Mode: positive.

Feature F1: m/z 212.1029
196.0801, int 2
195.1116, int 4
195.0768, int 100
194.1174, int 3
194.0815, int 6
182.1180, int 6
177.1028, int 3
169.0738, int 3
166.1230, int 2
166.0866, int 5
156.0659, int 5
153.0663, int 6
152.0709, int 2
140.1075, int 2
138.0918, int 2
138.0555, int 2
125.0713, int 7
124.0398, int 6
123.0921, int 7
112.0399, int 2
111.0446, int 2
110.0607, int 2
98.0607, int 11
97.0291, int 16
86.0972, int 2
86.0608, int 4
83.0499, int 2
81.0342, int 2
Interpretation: Composition C9H14N3O3+; not identified further. Retention 4.6 min.
Peak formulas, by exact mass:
  86.0608: C4H8NO+ (C5H6N2O2 lost)
  97.0291: C5H5O2+ (C4H9N3O lost)
  98.0607: C5H8NO+ (C4H6N2O2 lost)
  123.0921: C7H11N2+ (C2H3NO3 lost)
  124.0398: C6H6NO2+ (C3H8N2O lost)
  125.0713: C6H9N2O+ (C3H5NO2 lost)
  153.0663: C7H9N2O2+ (C2H5NO lost)
  156.0659: C7H10NO3+ (C2H4N2 lost)
  195.0768: C9H11N2O3+ (NH3 lost)

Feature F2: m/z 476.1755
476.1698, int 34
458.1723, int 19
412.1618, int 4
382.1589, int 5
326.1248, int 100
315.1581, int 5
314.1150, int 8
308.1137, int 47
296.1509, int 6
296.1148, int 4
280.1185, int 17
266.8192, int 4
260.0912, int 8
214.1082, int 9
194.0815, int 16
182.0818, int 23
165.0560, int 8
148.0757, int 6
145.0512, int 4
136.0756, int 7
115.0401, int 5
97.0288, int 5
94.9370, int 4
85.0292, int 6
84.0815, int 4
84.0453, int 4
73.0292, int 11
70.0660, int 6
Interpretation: Likely formula C20H29NO12 ([M+H]+, ion C20H30NO12+). Retention 4.6 min.
Peak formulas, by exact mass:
  70.0660: C4H8N+
  73.0292: C3H5O2+
  84.0815: C5H10N+
  85.0292: C4H5O2+
  97.0288: C5H5O2+
  115.0401: C5H7O3+
  136.0756: C8H10NO+
  148.0757: C9H10NO+
  165.0560: C9H9O3+
  182.0818: C9H12NO3+
  194.0815: C10H12NO3+
  214.1082: C10H16NO4+
  280.1185: C14H18NO5+ (C6H12O7 lost)
  296.1509: C15H22NO5+ (C5H8O7 lost)
  308.1137: C15H18NO6+ (C5H12O6 lost)
  326.1248: C15H20NO7+ (C5H10O5 lost)

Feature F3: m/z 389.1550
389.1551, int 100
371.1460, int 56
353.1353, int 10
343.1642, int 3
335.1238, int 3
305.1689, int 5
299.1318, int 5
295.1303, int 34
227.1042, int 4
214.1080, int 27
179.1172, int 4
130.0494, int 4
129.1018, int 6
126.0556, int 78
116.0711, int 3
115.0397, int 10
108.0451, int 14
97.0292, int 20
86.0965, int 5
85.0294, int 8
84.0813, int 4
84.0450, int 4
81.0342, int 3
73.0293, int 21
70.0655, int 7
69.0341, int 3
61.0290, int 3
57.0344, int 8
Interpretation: Tentative composition C16H25N2O9+. Retention 4.7 min.
Peak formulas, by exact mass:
  57.0344: C3H5O+
  61.0290: C2H5O2+
  69.0341: C4H5O+
  70.0655: C4H8N+
  73.0293: C3H5O2+
  81.0342: C5H5O+
  84.0450: C4H6NO+
  84.0813: C5H10N+
  85.0294: C4H5O2+
  86.0965: C5H12N+
  97.0292: C5H5O2+
  108.0451: C6H6NO+
  115.0397: C5H7O3+
  116.0711: C5H10NO2+
  126.0556: C6H8NO2+
  214.1080: C10H16NO4+ (C6H9NO5 lost)
  227.1042: C10H15N2O4+ (C6H10O5 lost)
  295.1303: C14H19N2O5+ (C2H6O4 lost)
  353.1353: C16H21N2O7+ (2 H2O lost)
  371.1460: C16H23N2O8+ (H2O lost)
  389.1551: C16H25N2O9+ (precursor)

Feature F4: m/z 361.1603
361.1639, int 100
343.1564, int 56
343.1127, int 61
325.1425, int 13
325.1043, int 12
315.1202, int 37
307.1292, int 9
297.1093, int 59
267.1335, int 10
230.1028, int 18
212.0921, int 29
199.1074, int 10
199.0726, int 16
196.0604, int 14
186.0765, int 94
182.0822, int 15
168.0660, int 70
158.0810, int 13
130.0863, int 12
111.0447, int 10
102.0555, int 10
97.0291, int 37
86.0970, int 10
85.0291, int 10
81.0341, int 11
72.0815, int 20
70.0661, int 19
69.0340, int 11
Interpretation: Composition C15H25N2O8+; not identified further. Another ion of the same compound would help confirm this. Retention 4.7 min.
Peak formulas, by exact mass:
  69.0340: C4H5O+
  70.0661: C4H8N+
  72.0815: C4H10N+
  81.0341: C5H5O+
  85.0291: C4H5O2+
  86.0970: C5H12N+
  97.0291: C5H5O2+
  102.0555: C4H8NO2+
  111.0447: C6H7O2+
  130.0863: C6H12NO2+
  158.0810: C7H12NO3+
  168.0660: C8H10NO3+ (C7H15NO5 lost)
  182.0822: C9H12NO3+ (C6H13NO5 lost)
  186.0765: C8H12NO4+ (C7H13NO4 lost)
  196.0604: C9H10NO4+ (C6H15NO4 lost)
  199.0726: C8H11N2O4+ (C7H14O4 lost)
  212.0921: C10H14NO4+ (C5H11NO4 lost)
  230.1028: C10H16NO5+ (C5H9NO3 lost)
  297.1093: C13H17N2O6+ (C2H8O2 lost)
  307.1292: C15H19N2O5+ (3 H2O lost)
  315.1202: C13H19N2O7+ (C2H6O lost)
  361.1639: C15H25N2O8+ (precursor)

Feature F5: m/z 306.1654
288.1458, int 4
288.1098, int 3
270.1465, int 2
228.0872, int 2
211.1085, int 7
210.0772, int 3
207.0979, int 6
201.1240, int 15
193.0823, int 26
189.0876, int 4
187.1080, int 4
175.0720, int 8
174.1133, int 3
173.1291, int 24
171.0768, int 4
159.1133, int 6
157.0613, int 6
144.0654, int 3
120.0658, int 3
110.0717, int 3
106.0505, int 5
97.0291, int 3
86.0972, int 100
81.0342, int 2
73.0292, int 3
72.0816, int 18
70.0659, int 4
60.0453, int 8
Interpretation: Likely formula C12H23N3O6 ([M+H]+, ion C12H24N3O6+). Retention 4.7 min.
Structure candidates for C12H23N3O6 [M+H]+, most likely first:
  Leu-Ser-Ser, CC(C)CC(N)C(=O)NC(CO)C(=O)NC(CO)C(=O)O: 39%
  Ile-Ser-Ser, CCC(C)C(N)C(=O)NC(CO)C(=O)NC(CO)C(=O)O: 8%
  something else: 53%
Peak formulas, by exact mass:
  60.0453: C2H6NO+
  70.0659: C4H8N+
  72.0816: C4H10N+
  86.0972: C5H12N+
  106.0505: C3H8NO3+
  157.0613: C6H9N2O3+ (C6H15NO3 lost)
  159.1133: C7H15N2O2+ (C5H9NO4 lost)
  171.0768: C7H11N2O3+ (C5H13NO3 lost)
  173.1291: C8H17N2O2+ (C4H7NO4 lost)
  175.0720: C6H11N2O4+ (C6H13NO2 lost)
  193.0823: C6H13N2O5+ (C6H11NO lost)
  201.1240: C9H17N2O3+ (C3H7NO3 lost)
  207.0979: C7H15N2O5+ (C5H9NO lost)
  211.1085: C10H15N2O3+ (C2H9NO3 lost)

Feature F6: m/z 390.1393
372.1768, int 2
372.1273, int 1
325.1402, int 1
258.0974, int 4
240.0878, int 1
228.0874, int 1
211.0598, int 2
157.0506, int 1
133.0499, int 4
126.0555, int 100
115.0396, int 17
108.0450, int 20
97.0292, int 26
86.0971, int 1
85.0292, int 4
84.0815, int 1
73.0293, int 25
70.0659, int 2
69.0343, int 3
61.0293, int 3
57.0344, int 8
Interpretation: Composition C16H24NO10+; not identified further. Retention 4.7 min.
Peak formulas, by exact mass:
  57.0344: C3H5O+
  73.0293: C3H5O2+
  85.0292: C4H5O2+
  97.0292: C5H5O2+
  108.0450: C6H6NO+
  115.0396: C5H7O3+
  126.0555: C6H8NO2+

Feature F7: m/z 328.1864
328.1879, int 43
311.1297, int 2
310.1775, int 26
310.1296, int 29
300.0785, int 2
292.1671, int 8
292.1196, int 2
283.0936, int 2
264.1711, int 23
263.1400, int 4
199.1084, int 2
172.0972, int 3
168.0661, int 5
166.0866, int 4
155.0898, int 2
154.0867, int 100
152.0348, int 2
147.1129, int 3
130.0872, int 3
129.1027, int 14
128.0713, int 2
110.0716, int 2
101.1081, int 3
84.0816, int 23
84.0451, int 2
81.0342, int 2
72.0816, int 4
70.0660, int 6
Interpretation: Tentative composition C15H26N3O5+. Retention 4.7 min.
Peak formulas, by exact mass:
  70.0660: C4H8N+
  84.0816: C5H10N+
  129.1027: C6H13N2O+ (C9H13NO4 lost)
  154.0867: C8H12NO2+ (C7H14N2O3 lost)
  166.0866: C9H12NO2+ (C6H14N2O3 lost)
  168.0661: C8H10NO3+ (C7H16N2O2 lost)
  263.1400: C14H19N2O3+ (CH7NO2 lost)
  264.1711: C14H22N3O2+ (CH2O2 + H2O lost)
  292.1671: C15H22N3O3+ (2 H2O lost)
  310.1775: C15H24N3O4+ (H2O lost)
  328.1879: C15H26N3O5+ (precursor)

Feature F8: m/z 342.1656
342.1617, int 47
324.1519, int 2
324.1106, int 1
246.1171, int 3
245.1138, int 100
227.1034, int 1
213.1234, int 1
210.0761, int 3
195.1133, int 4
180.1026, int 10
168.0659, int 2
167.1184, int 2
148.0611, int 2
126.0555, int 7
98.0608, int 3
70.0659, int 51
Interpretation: Composition C15H24N3O6+; not identified further. Retention 4.7 min.
Peak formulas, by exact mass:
  70.0659: C4H8N+
  126.0555: C6H8NO2+
  180.1026: C10H14NO2+ (C5H10N2O4 lost)
  195.1133: C10H15N2O2+ (C5H9NO4 lost)
  245.1138: C10H17N2O5+ (C5H7NO lost)

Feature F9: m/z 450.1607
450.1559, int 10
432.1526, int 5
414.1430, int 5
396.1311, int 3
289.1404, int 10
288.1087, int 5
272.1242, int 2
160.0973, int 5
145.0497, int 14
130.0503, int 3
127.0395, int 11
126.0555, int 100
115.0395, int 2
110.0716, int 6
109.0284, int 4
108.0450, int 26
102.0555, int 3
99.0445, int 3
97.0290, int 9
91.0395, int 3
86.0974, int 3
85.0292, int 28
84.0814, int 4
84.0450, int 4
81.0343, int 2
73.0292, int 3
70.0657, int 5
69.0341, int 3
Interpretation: Composition C18H28NO12+; not identified further. Retention 4.8 min.
Peak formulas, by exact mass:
  70.0657: C4H8N+
  85.0292: C4H5O2+
  97.0290: C5H5O2+
  108.0450: C6H6NO+
  109.0284: C6H5O2+
  126.0555: C6H8NO2+
  127.0395: C6H7O3+
  145.0497: C6H9O4+
  160.0973: C7H14NO3+
  288.1087: C12H18NO7+ (C6H10O5 lost)
  414.1430: C18H24NO10+ (2 H2O lost)
  432.1526: C18H26NO11+ (H2O lost)

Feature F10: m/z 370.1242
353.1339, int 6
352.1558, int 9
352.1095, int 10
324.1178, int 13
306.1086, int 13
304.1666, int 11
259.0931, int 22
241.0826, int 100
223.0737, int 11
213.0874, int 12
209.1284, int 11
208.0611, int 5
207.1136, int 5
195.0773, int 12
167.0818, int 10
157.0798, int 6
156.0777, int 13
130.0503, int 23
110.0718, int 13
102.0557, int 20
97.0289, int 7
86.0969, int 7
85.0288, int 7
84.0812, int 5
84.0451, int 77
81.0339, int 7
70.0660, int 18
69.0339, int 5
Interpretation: Composition C15H20N3O8+; not identified further. Retention 4.8 min.
Peak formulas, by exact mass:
  69.0339: C4H5O+
  70.0660: C4H8N+
  81.0339: C5H5O+
  84.0451: C4H6NO+
  84.0812: C5H10N+
  85.0288: C4H5O2+
  86.0969: C5H12N+
  97.0289: C5H5O2+
  102.0557: C4H8NO2+
  110.0718: C5H8N3+
  130.0503: C5H8NO3+
  156.0777: C6H10N3O2+
  167.0818: C8H11N2O2+
  195.0773: C9H11N2O3+ (C6H9NO5 lost)
  207.1136: C11H15N2O2+ (C4H5NO6 lost)
  208.0611: C10H10NO4+ (C5H10N2O4 lost)
  213.0874: C9H13N2O4+ (C6H7NO4 lost)
  241.0826: C10H13N2O5+ (C5H7NO3 lost)
  259.0931: C10H15N2O6+ (C5H5NO2 lost)
  306.1086: C14H16N3O5+ (CH2O2 + H2O lost)

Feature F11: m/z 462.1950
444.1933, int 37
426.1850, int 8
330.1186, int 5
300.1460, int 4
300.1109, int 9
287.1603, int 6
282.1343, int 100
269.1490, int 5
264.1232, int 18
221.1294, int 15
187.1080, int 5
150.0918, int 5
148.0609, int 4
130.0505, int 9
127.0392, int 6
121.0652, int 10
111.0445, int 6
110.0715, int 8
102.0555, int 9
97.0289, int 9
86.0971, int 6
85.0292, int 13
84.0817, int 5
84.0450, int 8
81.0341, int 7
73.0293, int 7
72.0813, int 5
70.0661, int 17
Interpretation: Likely formula C20H31NO11 ([M+H]+, ion C20H32NO11+). Retention 4.8 min.
Peak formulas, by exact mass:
  70.0661: C4H8N+
  72.0813: C4H10N+
  73.0293: C3H5O2+
  81.0341: C5H5O+
  84.0450: C4H6NO+
  84.0817: C5H10N+
  85.0292: C4H5O2+
  86.0971: C5H12N+
  97.0289: C5H5O2+
  102.0555: C4H8NO2+
  111.0445: C6H7O2+
  121.0652: C8H9O+
  127.0392: C6H7O3+
  130.0505: C5H8NO3+
  148.0609: C5H10NO4+
  150.0918: C9H12NO+
  264.1232: C14H18NO4+ (C6H14O7 lost)
  282.1343: C14H20NO5+ (C6H12O6 lost)
  300.1460: C14H22NO6+ (C6H10O5 lost)
  330.1186: C14H20NO8+ (C6H12O3 lost)

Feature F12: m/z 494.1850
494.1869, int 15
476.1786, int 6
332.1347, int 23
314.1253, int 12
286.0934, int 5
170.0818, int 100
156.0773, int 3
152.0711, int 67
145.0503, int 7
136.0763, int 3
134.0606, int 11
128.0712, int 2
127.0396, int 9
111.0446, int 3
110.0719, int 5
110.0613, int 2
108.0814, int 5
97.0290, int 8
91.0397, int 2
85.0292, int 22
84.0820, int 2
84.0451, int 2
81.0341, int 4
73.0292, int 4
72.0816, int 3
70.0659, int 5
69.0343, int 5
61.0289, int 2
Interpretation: Likely formula C20H31NO13 ([M+H]+, ion C20H32NO13+). Retention 4.8 min.
Peak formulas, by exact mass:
  69.0343: C4H5O+
  70.0659: C4H8N+
  85.0292: C4H5O2+
  97.0290: C5H5O2+
  108.0814: C7H10N+
  127.0396: C6H7O3+
  134.0606: C8H8NO+
  145.0503: C6H9O4+
  152.0711: C8H10NO2+
  170.0818: C8H12NO3+
  286.0934: C12H16NO7+
  314.1253: C14H20NO7+ (C6H12O6 lost)
  332.1347: C14H22NO8+ (C6H10O5 lost)
  476.1786: C20H30NO12+ (H2O lost)
  494.1869: C20H32NO13+ (precursor)

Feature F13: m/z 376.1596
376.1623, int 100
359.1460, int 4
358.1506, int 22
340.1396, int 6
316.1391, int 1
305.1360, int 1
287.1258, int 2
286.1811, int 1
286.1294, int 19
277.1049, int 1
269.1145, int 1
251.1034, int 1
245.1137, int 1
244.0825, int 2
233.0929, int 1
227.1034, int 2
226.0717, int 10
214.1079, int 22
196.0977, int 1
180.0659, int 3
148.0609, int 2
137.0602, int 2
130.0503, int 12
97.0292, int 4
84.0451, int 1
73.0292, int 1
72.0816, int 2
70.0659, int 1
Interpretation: Tentative composition C16H26NO9+. Another ion of the same compound would help confirm this. Retention 4.8 min.
Peak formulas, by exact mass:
  70.0659: C4H8N+
  72.0816: C4H10N+
  73.0292: C3H5O2+
  84.0451: C4H6NO+
  97.0292: C5H5O2+
  130.0503: C5H8NO3+
  137.0602: C8H9O2+
  148.0609: C5H10NO4+
  180.0659: C9H10NO3+ (C7H16O6 lost)
  196.0977: C10H14NO3+ (C6H12O6 lost)
  214.1079: C10H16NO4+ (C6H10O5 lost)
  226.0717: C10H12NO5+ (C6H14O4 lost)
  244.0825: C10H14NO6+ (C6H12O3 lost)
  286.1294: C13H20NO6+ (C3H6O3 lost)
  340.1396: C16H22NO7+ (2 H2O lost)
  358.1506: C16H24NO8+ (H2O lost)
  376.1623: C16H26NO9+ (precursor)

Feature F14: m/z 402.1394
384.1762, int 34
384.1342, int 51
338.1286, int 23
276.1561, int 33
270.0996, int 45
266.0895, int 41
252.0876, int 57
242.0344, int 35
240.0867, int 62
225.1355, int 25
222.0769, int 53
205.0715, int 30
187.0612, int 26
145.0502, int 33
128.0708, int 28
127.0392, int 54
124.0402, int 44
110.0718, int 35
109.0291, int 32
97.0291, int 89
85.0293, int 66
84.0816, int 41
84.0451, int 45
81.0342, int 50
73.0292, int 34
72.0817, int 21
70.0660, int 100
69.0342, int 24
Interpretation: Composition C17H24NO10+; not identified further. Retention 4.8 min.
Peak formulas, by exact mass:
  69.0342: C4H5O+
  70.0660: C4H8N+
  72.0817: C4H10N+
  73.0292: C3H5O2+
  81.0342: C5H5O+
  84.0451: C4H6NO+
  84.0816: C5H10N+
  85.0293: C4H5O2+
  97.0291: C5H5O2+
  109.0291: C6H5O2+
  124.0402: C6H6NO2+
  127.0392: C6H7O3+
  128.0708: C6H10NO2+
  145.0502: C6H9O4+
  187.0612: C8H11O5+
  205.0715: C8H13O6+ (C9H11NO4 lost)
  222.0769: C11H12NO4+ (C6H12O6 lost)
  240.0867: C11H14NO5+ (C6H10O5 lost)
  252.0876: C12H14NO5+ (C5H10O5 lost)

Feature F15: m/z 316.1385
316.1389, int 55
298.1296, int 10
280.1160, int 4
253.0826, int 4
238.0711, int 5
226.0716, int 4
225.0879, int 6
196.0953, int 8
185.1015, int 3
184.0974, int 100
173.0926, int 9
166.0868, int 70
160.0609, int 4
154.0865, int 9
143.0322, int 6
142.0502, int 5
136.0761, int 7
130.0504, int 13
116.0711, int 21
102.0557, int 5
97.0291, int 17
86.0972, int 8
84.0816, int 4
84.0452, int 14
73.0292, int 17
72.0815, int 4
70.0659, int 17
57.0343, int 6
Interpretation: Formula only (level 4): ion C14H22NO7+; adduct uncertain. Retention 4.8 min.
Peak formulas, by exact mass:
  57.0343: C3H5O+
  70.0659: C4H8N+
  72.0815: C4H10N+
  73.0292: C3H5O2+
  84.0452: C4H6NO+
  86.0972: C5H12N+
  97.0291: C5H5O2+
  102.0557: C4H8NO2+
  116.0711: C5H10NO2+
  130.0504: C5H8NO3+ (C9H14O4 lost)
  136.0761: C8H10NO+ (C6H12O6 lost)
  142.0502: C6H8NO3+ (C8H14O4 lost)
  154.0865: C8H12NO2+ (C6H10O5 lost)
  166.0868: C9H12NO2+ (C5H10O5 lost)
  184.0974: C9H14NO3+ (C5H8O4 lost)
  226.0716: C10H12NO5+ (C4H10O2 lost)
  238.0711: C11H12NO5+ (C3H10O2 lost)
  298.1296: C14H20NO6+ (H2O lost)
  316.1389: C14H22NO7+ (precursor)

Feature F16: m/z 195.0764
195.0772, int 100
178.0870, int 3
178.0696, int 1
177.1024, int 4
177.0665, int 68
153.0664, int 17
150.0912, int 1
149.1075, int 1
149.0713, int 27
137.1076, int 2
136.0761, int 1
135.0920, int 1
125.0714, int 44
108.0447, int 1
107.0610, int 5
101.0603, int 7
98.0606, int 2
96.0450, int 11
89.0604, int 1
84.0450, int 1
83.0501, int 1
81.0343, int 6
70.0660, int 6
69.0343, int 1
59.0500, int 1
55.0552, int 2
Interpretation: Composition C9H11N2O3+; not identified further. Retention 4.8 min.
Peak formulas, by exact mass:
  70.0660: C4H8N+ (C5H3NO3 lost)
  81.0343: C5H5O+ (C4H6N2O2 lost)
  96.0450: C5H6NO+ (C4H5NO2 lost)
  101.0603: C5H9O2+ (C4H2N2O lost)
  107.0610: C6H7N2+ (C3H4O3 lost)
  125.0714: C6H9N2O+ (C3H2O2 lost)
  149.0713: C8H9N2O+ (CH2O2 lost)
  153.0664: C7H9N2O2+ (C2H2O lost)
  177.0665: C9H9N2O2+ (H2O lost)
  195.0772: C9H11N2O3+ (precursor)

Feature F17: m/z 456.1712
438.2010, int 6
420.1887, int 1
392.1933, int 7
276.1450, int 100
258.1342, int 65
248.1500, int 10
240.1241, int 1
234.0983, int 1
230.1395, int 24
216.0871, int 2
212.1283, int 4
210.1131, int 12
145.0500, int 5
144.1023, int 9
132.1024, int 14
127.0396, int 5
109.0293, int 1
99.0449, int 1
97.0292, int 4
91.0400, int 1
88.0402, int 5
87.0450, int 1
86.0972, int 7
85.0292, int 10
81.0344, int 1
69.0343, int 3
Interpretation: Tentative composition C17H30NO13+. Another ion of the same compound would help confirm this. Retention 4.8 min.
Peak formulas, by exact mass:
  85.0292: C4H5O2+
  86.0972: C5H12N+
  88.0402: C3H6NO2+
  97.0292: C5H5O2+
  127.0396: C6H7O3+
  132.1024: C6H14NO2+
  144.1023: C7H14NO2+
  145.0500: C6H9O4+
  210.1131: C11H16NO3+
  230.1395: C11H20NO4+
  248.1500: C11H22NO5+
  258.1342: C12H20NO5+ (C5H10O8 lost)
  276.1450: C12H22NO6+ (C5H8O7 lost)

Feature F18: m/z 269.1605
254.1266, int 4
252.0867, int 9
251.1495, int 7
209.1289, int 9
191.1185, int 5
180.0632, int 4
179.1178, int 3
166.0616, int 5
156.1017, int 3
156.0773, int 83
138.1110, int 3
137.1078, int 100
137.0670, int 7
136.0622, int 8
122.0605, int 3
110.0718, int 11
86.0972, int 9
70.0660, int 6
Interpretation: C12H21N4O3+ fits the precursor and fragments; [M+H]+ of C12H20N4O3. Structure not assigned. Retention 4.8 min.
Peak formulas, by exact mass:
  70.0660: C4H8N+ (C8H13N3O3 lost)
  86.0972: C5H12N+ (C7H9N3O3 lost)
  110.0718: C5H8N3+ (C7H13NO3 lost)
  137.1078: C8H13N2+ (C4H8N2O3 lost)
  156.0773: C6H10N3O2+ (C6H11NO lost)
  166.0616: C7H8N3O2+ (C5H13NO lost)
  191.1185: C11H15N2O+ (CH6N2O2 lost)
  209.1289: C11H17N2O2+ (CH4N2O lost)

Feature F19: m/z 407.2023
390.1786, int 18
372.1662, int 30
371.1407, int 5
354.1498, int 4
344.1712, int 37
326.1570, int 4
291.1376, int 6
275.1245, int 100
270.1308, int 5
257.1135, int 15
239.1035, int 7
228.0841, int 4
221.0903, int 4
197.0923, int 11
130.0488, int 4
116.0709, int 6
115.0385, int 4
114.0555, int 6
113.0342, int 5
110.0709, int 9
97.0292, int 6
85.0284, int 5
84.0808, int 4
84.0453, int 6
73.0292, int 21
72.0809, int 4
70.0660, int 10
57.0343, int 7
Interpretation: Tentative composition C17H31N2O9+. Retention 4.8 min.
Peak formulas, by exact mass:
  57.0343: C3H5O+
  70.0660: C4H8N+
  72.0809: C4H10N+
  73.0292: C3H5O2+
  84.0453: C4H6NO+
  84.0808: C5H10N+
  85.0284: C4H5O2+
  97.0292: C5H5O2+
  113.0342: C4H5N2O2+
  114.0555: C5H8NO2+
  116.0709: C5H10NO2+
  197.0923: C9H13N2O3+
  257.1135: C11H17N2O5+ (C6H14O4 lost)
  275.1245: C11H19N2O6+ (C6H12O3 lost)
  344.1712: C16H26NO7+ (CH5NO2 lost)
  372.1662: C17H26NO8+ (H2O + NH3 lost)
  390.1786: C17H28NO9+ (NH3 lost)

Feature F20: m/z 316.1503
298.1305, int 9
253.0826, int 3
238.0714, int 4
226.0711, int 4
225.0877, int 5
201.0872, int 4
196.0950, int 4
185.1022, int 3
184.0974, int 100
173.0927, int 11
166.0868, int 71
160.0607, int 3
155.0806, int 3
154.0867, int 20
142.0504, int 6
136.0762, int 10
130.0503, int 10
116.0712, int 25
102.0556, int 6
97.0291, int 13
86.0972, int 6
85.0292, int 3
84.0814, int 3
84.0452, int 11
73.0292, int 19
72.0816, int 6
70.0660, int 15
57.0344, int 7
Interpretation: Likely formula C13H21N3O6 ([M+H]+, ion C13H22N3O6+). Retention 4.8 min.
Peak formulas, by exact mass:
  57.0344: C3H5O+
  70.0660: C4H8N+
  72.0816: C4H10N+
  73.0292: C3H5O2+
  84.0452: C4H6NO+
  86.0972: C5H12N+
  97.0291: C5H5O2+
  102.0556: C4H8NO2+
  116.0712: C5H10NO2+
  130.0503: C5H8NO3+ (C8H14N2O3 lost)
  136.0762: C8H10NO+ (C5H12N2O5 lost)
  142.0504: C6H8NO3+ (C7H14N2O3 lost)
  154.0867: C8H12NO2+ (C5H10N2O4 lost)
  166.0868: C9H12NO2+ (C4H10N2O4 lost)
  173.0927: C7H13N2O3+ (C6H9NO3 lost)
  184.0974: C9H14NO3+ (C4H8N2O3 lost)
  225.0877: C10H13N2O4+ (C3H9NO2 lost)

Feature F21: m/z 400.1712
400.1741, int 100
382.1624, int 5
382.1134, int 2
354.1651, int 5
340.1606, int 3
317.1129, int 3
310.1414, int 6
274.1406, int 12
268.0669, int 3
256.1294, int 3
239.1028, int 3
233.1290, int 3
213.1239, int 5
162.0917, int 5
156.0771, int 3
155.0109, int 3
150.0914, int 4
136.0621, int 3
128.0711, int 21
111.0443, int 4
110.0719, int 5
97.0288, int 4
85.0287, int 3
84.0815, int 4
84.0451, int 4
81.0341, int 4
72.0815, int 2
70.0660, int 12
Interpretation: Tentative composition C17H26N3O8+. Retention 4.9 min.
Peak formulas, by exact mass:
  70.0660: C4H8N+
  72.0815: C4H10N+
  81.0341: C5H5O+
  84.0451: C4H6NO+
  84.0815: C5H10N+
  85.0287: C4H5O2+
  97.0288: C5H5O2+
  110.0719: C5H8N3+
  111.0443: C6H7O2+
  128.0711: C6H10NO2+
  150.0914: C9H12NO+
  156.0771: C6H10N3O2+
  162.0917: C10H12NO+
  213.1239: C10H17N2O3+ (C7H9NO5 lost)
  233.1290: C13H17N2O2+ (C4H9NO6 lost)
  239.1028: C11H15N2O4+ (C6H11NO4 lost)
  256.1294: C11H18N3O4+ (C6H8O4 lost)
  274.1406: C11H20N3O5+ (C6H6O3 lost)
  310.1414: C14H20N3O5+ (C3H6O3 lost)
  317.1129: C13H19NO8+•
  382.1624: C17H24N3O7+ (H2O lost)
  400.1741: C17H26N3O8+ (precursor)

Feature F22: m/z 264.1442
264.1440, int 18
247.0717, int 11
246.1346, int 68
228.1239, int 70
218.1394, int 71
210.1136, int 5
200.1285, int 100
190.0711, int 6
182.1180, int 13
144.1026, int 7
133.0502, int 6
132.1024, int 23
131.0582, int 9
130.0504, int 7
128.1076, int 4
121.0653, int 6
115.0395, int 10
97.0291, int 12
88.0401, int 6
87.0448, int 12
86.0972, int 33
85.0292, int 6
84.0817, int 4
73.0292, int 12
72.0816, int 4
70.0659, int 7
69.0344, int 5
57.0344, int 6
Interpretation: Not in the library, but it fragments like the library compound (CC(C)CC(NC(C=O)C(O)C(O)C(O)CO)C(=O)O) offset by -30.0106 = -CH2O. 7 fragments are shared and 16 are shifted. So [M+H]+ of C11H21NO6. Treat the relationship as a lead only. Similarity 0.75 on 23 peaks. Retention 4.9 min.
Peak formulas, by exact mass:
  69.0344: C4H5O+ (C7H17NO5 lost)
  85.0292: C4H5O2+ (C7H17NO4 lost)
  86.0972: C5H12N+ (C6H10O6 lost)
  87.0448: C4H7O2+ (C7H15NO4 lost)
  88.0401: C3H6NO2+ (C8H16O4 lost)
  97.0291: C5H5O2+ (C6H17NO4 lost)
  128.1076: C7H14NO+ (C4H8O5 lost)
  130.0504: C5H8NO3+ (C6H14O3 lost)
  132.1024: C6H14NO2+ (C5H8O4 lost)
  144.1026: C7H14NO2+ (C4H8O4 lost)
  182.1180: C10H16NO2+ (CH6O4 lost)
  190.0711: C7H12NO5+ (C4H10O lost)
  200.1285: C10H18NO3+ (CH2O2 + H2O lost)
  210.1136: C11H16NO3+ (3 H2O lost)
  218.1394: C10H20NO4+ (CH2O2 lost)
  228.1239: C11H18NO4+ (2 H2O lost)
  246.1346: C11H20NO5+ (H2O lost)
  264.1440: C11H22NO6+ (precursor)

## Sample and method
Source given for the study: cereal vinegar sediment (food)
Acquired on: Q Exactive HF-X
Preparation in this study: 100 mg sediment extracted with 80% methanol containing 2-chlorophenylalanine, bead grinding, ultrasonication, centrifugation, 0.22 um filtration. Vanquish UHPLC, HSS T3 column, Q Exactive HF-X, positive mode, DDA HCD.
Material: cereal vinegar sediment
Method: positive mode, HSS T3, Q Exactive HF-X
Extract: 80% methanol
Title: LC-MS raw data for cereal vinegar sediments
